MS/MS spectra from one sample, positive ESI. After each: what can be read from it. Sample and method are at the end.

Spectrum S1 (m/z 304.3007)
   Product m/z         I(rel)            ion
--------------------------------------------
       58.0655           25.6       C3H8N+
       72.0810            1.7
       91.0545           83.9        C7H7+
      113.0599            6.5
      212.2380           18.9 C14H30N+ loss of C7H8
      298.2761            2.0
      304.3007          100.0    precursor
Ion formula C21H38N+; adduct and structure open. Likely class: Benzene and substituted derivatives. Elutes at 6.7 min.

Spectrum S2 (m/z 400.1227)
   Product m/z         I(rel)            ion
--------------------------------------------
      109.0288            7.7      C6H5O2+
      121.0279            4.2      C7H5O2+
      141.0704           20.4       C11H9+
      153.0009           17.7     C7H5O2S+
      169.0649            6.8      C12H9O+
      181.0650            7.3      C13H9O+
      197.0595            5.4     C13H9O2+
      257.0966            5.1     C19H13O+
      261.0220           71.6    C13H9O4S+
      265.3254            4.1
      273.0918           13.9    C19H13O2+
      274.1007            4.1
      355.0637          100.0 C19H15O5S+ loss of C2H7N
      386.8844            4.2
Ion formula probably C21H22NO5S+. Elutes at 4.4 min.

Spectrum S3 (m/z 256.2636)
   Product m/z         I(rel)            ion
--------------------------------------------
       57.0701           11.3        C4H9+
       60.0446            2.7      C2H6NO+
       71.0855            2.3       C5H11+
       80.9519            2.2
       88.0757           22.3     C4H10NO+
       89.0596            2.3
      214.2528            7.8 C14H32N+ loss of C2H2O
      256.2634          100.0    precursor
Likely formula C16H33NO ([M+H]+, ion C16H34NO+). Elutes at 8.5 min.
Structure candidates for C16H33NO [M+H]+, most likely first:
  4-Dodecylmorpholine, CCCCCCCCCCCCN1CCOCC1 0.11
  4-(9,9-dimethyldecyl)morpholine, CC(C)(C)CCCCCCCCN1CCOCC1 0.03
  other 0.86

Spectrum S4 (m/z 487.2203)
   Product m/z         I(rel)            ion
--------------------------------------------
       60.0449            4.3      C2H6NO+
       86.9088            2.3
      102.0550            4.5     C4H8NO2+
      120.0811          100.0      C8H10N+
      129.0660            2.6
      147.0767            3.4
      166.0876            4.3    C9H12NO2+
      207.1138            3.0
      223.8159            2.4
      266.1066            2.4
      304.1286           10.5  C15H18N3O4+
      313.1549           11.6  C18H21N2O3+
      322.1382            3.3
      357.6824            2.3
Likely formula C24H30N4O7 ([M+H]+, ion C24H31N4O7+). Elutes at 4.3 min.
Structure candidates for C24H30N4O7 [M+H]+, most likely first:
  NC(CO)C(=O)NC(CO)C(=O)NC(Cc1ccccc1)C(=O)NC(Cc1ccccc1)C(=O)O (in silico) 0.21
  other 0.79

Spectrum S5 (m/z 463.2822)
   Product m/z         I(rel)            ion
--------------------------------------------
       69.0339            7.3       C4H5O+
       85.0289            3.7
       91.0548            4.2        C7H7+
      107.0857           14.2       C8H11+
      108.0895            5.6
      119.0859          100.0       C9H11+
      120.0892           45.2
      121.0926            9.7
      135.0807           19.5      C9H11O+
      136.0841           11.7
      415.2169            2.7
      416.2158            2.8
      417.2181            4.1
      418.2192            3.0
Ion formula C25H39N2O6+; adduct and structure open. This ion alone may not settle the call. Elutes at 6.7 min.

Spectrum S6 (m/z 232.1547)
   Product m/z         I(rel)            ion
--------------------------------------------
       64.0403            5.8      CH6NO2+
       85.0285          100.0      C4H5O2+
      173.0798           12.4
      232.1545           37.2    precursor
Ion formula C11H22NO4+; adduct and structure open. Elutes at 2.7 min.

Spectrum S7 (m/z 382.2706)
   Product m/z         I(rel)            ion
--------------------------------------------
       55.0182            7.1       C3H3O+
       55.0548            6.9        C4H7+
       72.0810           14.9      C4H10N+
       83.0493          100.0       C5H7O+
       98.0968            8.7      C6H12N+
       99.0441           64.1      C5H7O2+
      113.0597            6.9      C6H9O2+
      115.0757            7.6     C6H11O2+
      116.0709            7.9    C5H10NO2+
      116.1071           16.4     C6H14NO+
      158.1181            9.9    C8H16NO2+
      241.8324            6.6
Ion C20H36N3O4+; neutral C20H35N3O4, RDBE 5; structure open. Elutes at 4.6 min.

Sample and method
Source: Homo sapiens
Instrument: Q Exactive
This injection: clinical group: cystic fibrosis
Title: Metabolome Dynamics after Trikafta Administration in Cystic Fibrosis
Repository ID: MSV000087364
